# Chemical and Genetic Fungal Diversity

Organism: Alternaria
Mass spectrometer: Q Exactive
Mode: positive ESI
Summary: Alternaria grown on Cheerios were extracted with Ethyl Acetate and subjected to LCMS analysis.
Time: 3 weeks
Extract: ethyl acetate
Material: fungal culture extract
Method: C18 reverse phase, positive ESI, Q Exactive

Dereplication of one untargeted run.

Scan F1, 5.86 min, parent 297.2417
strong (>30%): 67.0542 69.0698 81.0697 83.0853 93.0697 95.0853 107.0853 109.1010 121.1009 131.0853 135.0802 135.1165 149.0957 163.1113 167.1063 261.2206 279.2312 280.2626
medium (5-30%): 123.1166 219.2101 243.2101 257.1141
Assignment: The ion is C18H33O3+.
Peak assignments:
  279.2312 C18H31O2+ loss of H2O
  261.2206 C18H29O+ loss of 2 H2O
  243.2101 C18H27+ loss of 3 H2O
  219.2101 C16H27+ loss of C2H6O3
  167.1063 C10H15O2+ loss of C8H18O
  163.1113 C11H15O+ loss of C7H18O2
  149.0957 C10H13O+ loss of C8H20O2
  135.1165 C10H15+ loss of C8H18O3
  135.0802 C9H11O+ loss of C9H22O2
  131.0853 C10H11+ loss of C8H22O3
  123.1166 C9H15+ loss of C9H18O3
  121.1009 C9H13+ loss of C9H20O3
  109.1010 C8H13+ loss of C10H20O3
  107.0853 C8H11+ loss of C10H22O3
  95.0853 C7H11+
  93.0697 C7H9+
  83.0853 C6H11+
  81.0697 C6H9+
  69.0698 C5H9+
  67.0542 C5H7+

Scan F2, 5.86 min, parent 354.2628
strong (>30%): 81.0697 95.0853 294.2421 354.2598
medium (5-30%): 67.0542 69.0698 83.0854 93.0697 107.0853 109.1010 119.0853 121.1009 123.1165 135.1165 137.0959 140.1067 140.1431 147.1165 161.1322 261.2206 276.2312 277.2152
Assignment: No annotation.

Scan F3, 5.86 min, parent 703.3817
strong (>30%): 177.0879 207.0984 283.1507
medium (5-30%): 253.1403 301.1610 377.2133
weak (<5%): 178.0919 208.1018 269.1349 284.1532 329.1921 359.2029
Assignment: No confident match or formula.

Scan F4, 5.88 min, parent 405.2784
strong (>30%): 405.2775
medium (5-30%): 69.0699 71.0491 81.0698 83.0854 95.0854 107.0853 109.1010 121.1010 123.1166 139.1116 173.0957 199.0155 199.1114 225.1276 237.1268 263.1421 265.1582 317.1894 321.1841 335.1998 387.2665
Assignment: Tentative composition C28H37O2+.
Peak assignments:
  405.2775 C28H37O2+ precursor
  387.2665 C28H35O+ loss of H2O
  335.1998 C23H27O2+ loss of C5H10
  321.1841 C22H25O2+ loss of C6H12
  317.1894 C23H25O+ loss of C5H12O
  265.1582 C19H21O+ loss of C9H16O
  263.1421 C19H19O+ loss of C9H18O
  237.1268 C17H17O+ loss of C11H20O
  225.1276 C16H17O+ loss of C12H20O
  199.1114 C14H15O+
  173.0957 C12H13O+
  139.1116 C9H15O+
  123.1166 C9H15+
  121.1010 C9H13+
  109.1010 C8H13+
  107.0853 C8H11+
  95.0854 C7H11+
  83.0854 C6H11+
  81.0698 C6H9+
  71.0491 C4H7O+
  69.0699 C5H9+

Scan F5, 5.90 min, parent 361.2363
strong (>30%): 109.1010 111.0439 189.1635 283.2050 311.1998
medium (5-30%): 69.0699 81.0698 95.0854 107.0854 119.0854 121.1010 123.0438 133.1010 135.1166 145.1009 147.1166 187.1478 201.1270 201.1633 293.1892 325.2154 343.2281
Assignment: The ion is C22H33O4+. Class: Prenol lipids.
Peak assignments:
  325.2154 C22H29O2+ loss of 2 H2O
  311.1998 C21H27O2+ loss of CH6O2
  293.1892 C21H25O+ loss of CH8O3
  283.2050 C20H27O+ loss of C2H6O3
  201.1633 C15H21+ loss of C7H12O4
  201.1270 C14H17O+ loss of C8H16O3
  189.1635 C14H21+ loss of C8H12O4
  187.1478 C14H19+ loss of C8H14O4
  147.1166 C11H15+
  145.1009 C11H13+
  135.1166 C10H15+
  133.1010 C10H13+
  123.0438 C7H7O2+
  121.1010 C9H13+
  119.0854 C9H11+
  111.0439 C6H7O2+
  109.1010 C8H13+
  107.0854 C8H11+
  95.0854 C7H11+
  81.0698 C6H9+
  69.0699 C5H9+

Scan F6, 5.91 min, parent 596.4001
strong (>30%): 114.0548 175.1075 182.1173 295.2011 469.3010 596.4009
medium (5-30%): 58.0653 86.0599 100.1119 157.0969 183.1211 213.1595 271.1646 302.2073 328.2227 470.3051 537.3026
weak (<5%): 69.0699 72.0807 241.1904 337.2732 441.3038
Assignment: The ion is C30H54N5O7+. Class: Peptidomimetics.
Peak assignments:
  596.4009 C30H54N5O7+ precursor
  469.3010 C23H41N4O6+ loss of C7H13NO
  337.2732 C21H37O3+
  328.2227 C16H30N3O4+
  302.2073 C14H28N3O4+
  295.2011 C16H27N2O3+
  271.1646 C13H23N2O4+
  213.1595 C11H21N2O2+
  182.1173 C10H16NO2+
  175.1075 C7H15N2O3+
  157.0969 C7H13N2O2+
  114.0548 C5H8NO2+
  100.1119 C6H14N+
  86.0599 C4H8NO+
  72.0807 C4H10N+
  58.0653 C3H8N+

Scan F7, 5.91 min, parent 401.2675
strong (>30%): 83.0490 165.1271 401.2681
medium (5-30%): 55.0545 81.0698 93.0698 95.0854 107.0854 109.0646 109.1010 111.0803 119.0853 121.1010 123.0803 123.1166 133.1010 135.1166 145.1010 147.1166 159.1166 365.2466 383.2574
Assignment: Ion C25H37O4+, likely [M+H]+ of C25H36O4; structure open. Class: Prenol lipids.
Peak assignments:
  401.2681 C25H37O4+ precursor
  383.2574 C25H35O3+ loss of H2O
  365.2466 C25H33O2+ loss of 2 H2O
  165.1271 C11H17O+
  159.1166 C12H15+
  147.1166 C11H15+
  145.1010 C11H13+
  135.1166 C10H15+
  133.1010 C10H13+
  123.1166 C9H15+
  123.0803 C8H11O+
  121.1010 C9H13+
  119.0853 C9H11+
  111.0803 C7H11O+
  109.1010 C8H13+
  109.0646 C7H9O+
  107.0854 C8H11+
  95.0854 C7H11+
  93.0698 C7H9+
  83.0490 C5H7O+
  81.0698 C6H9+
  55.0545 C4H7+

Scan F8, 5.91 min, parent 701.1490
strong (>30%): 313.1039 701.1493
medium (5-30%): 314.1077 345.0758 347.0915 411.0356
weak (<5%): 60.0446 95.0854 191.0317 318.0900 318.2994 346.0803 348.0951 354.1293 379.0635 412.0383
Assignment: Unknown.

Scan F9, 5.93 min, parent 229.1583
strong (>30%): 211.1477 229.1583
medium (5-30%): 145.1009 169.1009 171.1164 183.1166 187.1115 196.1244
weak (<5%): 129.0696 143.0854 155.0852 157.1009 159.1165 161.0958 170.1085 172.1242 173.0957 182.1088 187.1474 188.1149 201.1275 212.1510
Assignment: The ion is C16H21O+.
Peak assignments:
  229.1583 C16H21O+ precursor
  211.1477 C16H19+ loss of H2O
  196.1244 C15H16+•
  187.1474 C14H19+ loss of C2H2O
  187.1115 C13H15O+ loss of C3H6
  183.1166 C14H15+ loss of C2H6O
  173.0957 C12H13O+ loss of C4H8
  172.1242 C13H16+•
  171.1164 C13H15+ loss of C3H6O
  170.1085 C13H14+•
  169.1009 C13H13+ loss of C3H8O
  159.1165 C12H15+ loss of C4H6O
  157.1009 C12H13+ loss of C4H8O
  155.0852 C12H11+ loss of C4H10O
  145.1009 C11H13+ loss of C5H8O

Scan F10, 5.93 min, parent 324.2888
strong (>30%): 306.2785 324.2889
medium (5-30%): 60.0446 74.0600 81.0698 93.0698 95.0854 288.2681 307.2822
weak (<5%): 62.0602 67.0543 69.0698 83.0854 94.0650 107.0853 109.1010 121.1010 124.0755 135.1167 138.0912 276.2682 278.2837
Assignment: The ion is C20H38NO2+.
Peak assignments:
  324.2889 C20H38NO2+ precursor
  306.2785 C20H36NO+ loss of H2O
  288.2681 C20H34N+ loss of 2 H2O
  278.2837 C19H36N+ loss of CH2O2
  276.2682 C19H34N+ loss of CH4O2
  138.0912 C8H12NO+ loss of C12H26O
  95.0854 C7H11+
  93.0698 C7H9+
  81.0698 C6H9+
  74.0600 C3H8NO+
  62.0602 C2H8NO+
  60.0446 C2H6NO+

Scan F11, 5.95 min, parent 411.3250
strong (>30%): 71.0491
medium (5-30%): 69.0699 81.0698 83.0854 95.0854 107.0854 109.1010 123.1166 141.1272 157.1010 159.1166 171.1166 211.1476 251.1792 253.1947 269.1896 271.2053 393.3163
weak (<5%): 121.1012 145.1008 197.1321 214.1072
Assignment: The ion is C28H43O2+. Class: Steroids and steroid derivatives.
Peak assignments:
  271.2053 C19H27O+ loss of C9H16O
  269.1896 C19H25O+ loss of C9H18O
  253.1947 C19H25+ loss of C9H18O2
  251.1792 C19H23+ loss of C9H20O2
  211.1476 C16H19+
  197.1321 C15H17+
  171.1166 C13H15+
  159.1166 C12H15+
  157.1010 C12H13+
  145.1008 C11H13+
  141.1272 C9H17O+
  123.1166 C9H15+
  121.1012 C9H13+
  109.1010 C8H13+
  107.0854 C8H11+
  95.0854 C7H11+
  83.0854 C6H11+
  81.0698 C6H9+
  71.0491 C4H7O+
  69.0699 C5H9+

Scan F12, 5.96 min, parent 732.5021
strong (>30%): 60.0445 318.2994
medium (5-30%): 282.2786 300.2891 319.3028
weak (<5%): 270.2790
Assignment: Unassigned.

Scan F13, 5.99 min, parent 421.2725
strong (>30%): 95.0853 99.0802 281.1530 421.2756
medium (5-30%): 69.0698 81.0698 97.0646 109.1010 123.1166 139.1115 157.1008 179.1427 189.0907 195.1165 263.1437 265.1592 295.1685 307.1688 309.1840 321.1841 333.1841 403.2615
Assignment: Unassigned.

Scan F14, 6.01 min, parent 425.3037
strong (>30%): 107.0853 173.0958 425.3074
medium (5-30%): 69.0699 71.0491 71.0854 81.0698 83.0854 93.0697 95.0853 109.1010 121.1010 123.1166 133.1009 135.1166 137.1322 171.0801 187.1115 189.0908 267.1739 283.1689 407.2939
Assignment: Unassigned.

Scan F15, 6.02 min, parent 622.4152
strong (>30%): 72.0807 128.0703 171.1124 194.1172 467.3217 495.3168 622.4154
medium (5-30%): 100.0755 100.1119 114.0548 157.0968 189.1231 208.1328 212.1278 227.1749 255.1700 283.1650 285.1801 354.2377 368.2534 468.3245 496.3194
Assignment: Ion C32H56N5O7+, likely [M+H]+ of C32H55N5O7; structure open. Class: Peptidomimetics.
Peak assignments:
  622.4154 C32H56N5O7+ precursor
  495.3168 C25H43N4O6+ loss of C7H13NO
  467.3217 C24H43N4O5+ loss of C8H13NO2
  368.2534 C19H34N3O4+
  354.2377 C18H32N3O4+
  285.1801 C14H25N2O4+
  283.1650 C14H23N2O4+
  255.1700 C13H23N2O3+
  227.1749 C12H23N2O2+
  212.1278 C11H18NO3+
  208.1328 C12H18NO2+
  194.1172 C11H16NO2+
  189.1231 C8H17N2O3+
  171.1124 C8H15N2O2+
  157.0968 C7H13N2O2+
  128.0703 C6H10NO2+
  114.0548 C5H8NO2+
  100.1119 C6H14N+
  100.0755 C5H10NO+
  72.0807 C4H10N+

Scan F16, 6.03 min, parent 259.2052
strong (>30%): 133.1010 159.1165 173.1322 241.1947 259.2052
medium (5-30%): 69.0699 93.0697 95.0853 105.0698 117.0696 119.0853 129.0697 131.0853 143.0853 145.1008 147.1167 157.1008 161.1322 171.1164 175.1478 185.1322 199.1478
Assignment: The ion is C18H27O+. Class: Fatty Acyls.
Peak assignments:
  259.2052 C18H27O+ precursor
  241.1947 C18H25+ loss of H2O
  199.1478 C15H19+ loss of C3H8O
  185.1322 C14H17+ loss of C4H10O
  175.1478 C13H19+ loss of C5H8O
  173.1322 C13H17+ loss of C5H10O
  171.1164 C13H15+ loss of C5H12O
  161.1322 C12H17+ loss of C6H10O
  159.1165 C12H15+ loss of C6H12O
  157.1008 C12H13+ loss of C6H14O
  147.1167 C11H15+ loss of C7H12O
  145.1008 C11H13+ loss of C7H14O
  143.0853 C11H11+ loss of C7H16O
  133.1010 C10H13+ loss of C8H14O
  131.0853 C10H11+ loss of C8H16O
  129.0697 C10H9+ loss of C8H18O
  119.0853 C9H11+ loss of C9H16O
  117.0696 C9H9+ loss of C9H18O
  105.0698 C8H9+ loss of C10H18O
  95.0853 C7H11+ loss of C11H16O
  93.0697 C7H9+ loss of C11H18O
  69.0699 C5H9+ loss of C13H18O

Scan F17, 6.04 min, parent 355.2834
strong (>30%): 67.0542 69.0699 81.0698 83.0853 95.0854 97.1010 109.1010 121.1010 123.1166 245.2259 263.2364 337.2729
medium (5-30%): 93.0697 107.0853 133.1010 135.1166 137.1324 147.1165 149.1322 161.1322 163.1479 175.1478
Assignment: The ion is C21H39O4+.
Peak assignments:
  337.2729 C21H37O3+ loss of H2O
  263.2364 C18H31O+ loss of C3H8O3
  245.2259 C18H29+ loss of C3H10O4
  175.1478 C13H19+ loss of C8H20O4
  163.1479 C12H19+ loss of C9H20O4
  161.1322 C12H17+ loss of C9H22O4
  149.1322 C11H17+
  147.1165 C11H15+
  137.1324 C10H17+
  135.1166 C10H15+
  133.1010 C10H13+
  123.1166 C9H15+
  121.1010 C9H13+
  109.1010 C8H13+
  107.0853 C8H11+
  97.1010 C7H13+
  95.0854 C7H11+
  93.0697 C7H9+
  83.0853 C6H11+
  81.0698 C6H9+
  69.0699 C5H9+
  67.0542 C5H7+

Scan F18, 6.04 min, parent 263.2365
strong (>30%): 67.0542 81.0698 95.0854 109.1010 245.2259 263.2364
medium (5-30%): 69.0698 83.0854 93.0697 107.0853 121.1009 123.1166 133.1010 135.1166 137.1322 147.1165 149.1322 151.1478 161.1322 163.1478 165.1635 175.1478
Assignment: The ion is C18H31O+. Class: Fatty Acyls.
Peak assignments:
  263.2364 C18H31O+ precursor
  245.2259 C18H29+ loss of H2O
  175.1478 C13H19+ loss of C5H12O
  165.1635 C12H21+ loss of C6H10O
  163.1478 C12H19+ loss of C6H12O
  161.1322 C12H17+ loss of C6H14O
  151.1478 C11H19+ loss of C7H12O
  149.1322 C11H17+ loss of C7H14O
  147.1165 C11H15+ loss of C7H16O
  137.1322 C10H17+ loss of C8H14O
  135.1166 C10H15+ loss of C8H16O
  133.1010 C10H13+ loss of C8H18O
  123.1166 C9H15+ loss of C9H16O
  121.1009 C9H13+ loss of C9H18O
  109.1010 C8H13+ loss of C10H18O
  107.0853 C8H11+ loss of C10H20O
  95.0854 C7H11+ loss of C11H20O
  93.0697 C7H9+ loss of C11H22O
  83.0854 C6H11+ loss of C12H20O
  81.0698 C6H9+ loss of C12H22O
  69.0698 C5H9+ loss of C13H22O
  67.0542 C5H7+ loss of C13H24O

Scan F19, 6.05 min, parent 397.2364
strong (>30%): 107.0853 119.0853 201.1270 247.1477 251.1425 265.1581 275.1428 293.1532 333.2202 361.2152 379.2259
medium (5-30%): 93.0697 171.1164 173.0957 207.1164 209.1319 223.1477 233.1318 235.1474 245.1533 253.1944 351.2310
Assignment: The ion is C25H33O4+.
Peak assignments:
  379.2259 C25H31O3+ loss of H2O
  361.2152 C25H29O2+ loss of 2 H2O
  351.2310 C24H31O2+ loss of CH2O2
  333.2202 C24H29O+ loss of CH2O2 + H2O
  293.1532 C20H21O2+ loss of C5H12O2
  265.1581 C19H21O+ loss of C6H12O3
  253.1944 C19H25+ loss of C6H8O4
  251.1425 C18H19O+ loss of C7H14O3
  247.1477 C19H19+ loss of C6H14O4
  245.1533 C16H21O2+ loss of C9H12O2
  235.1474 C18H19+ loss of C7H14O4
  233.1318 C18H17+ loss of C7H16O4
  223.1477 C17H19+ loss of C8H14O4
  209.1319 C16H17+ loss of C9H16O4
  207.1164 C16H15+ loss of C9H18O4
  201.1270 C14H17O+ loss of C11H16O3
  173.0957 C12H13O+
  171.1164 C13H15+
  119.0853 C9H11+
  107.0853 C8H11+
  93.0697 C7H9+

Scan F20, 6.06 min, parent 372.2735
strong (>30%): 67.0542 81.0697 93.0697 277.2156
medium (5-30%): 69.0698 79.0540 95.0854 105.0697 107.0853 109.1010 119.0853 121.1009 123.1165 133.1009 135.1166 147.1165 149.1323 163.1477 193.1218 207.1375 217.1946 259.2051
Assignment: Ion C20H38NO5+, likely [M+NH4]+ of C20H34O5; structure open.
Peak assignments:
  277.2156 C18H29O2+ loss of C2H9NO3
  259.2051 C18H27O+ loss of C2H11NO4
  193.1218 C12H17O2+ loss of C8H21NO3
  163.1477 C12H19+
  149.1323 C11H17+
  147.1165 C11H15+
  135.1166 C10H15+
  133.1009 C10H13+
  123.1165 C9H15+
  121.1009 C9H13+
  119.0853 C9H11+
  109.1010 C8H13+
  107.0853 C8H11+
  105.0697 C8H9+
  95.0854 C7H11+
  93.0697 C7H9+
  81.0697 C6H9+
  79.0540 C6H7+
  69.0698 C5H9+
  67.0542 C5H7+
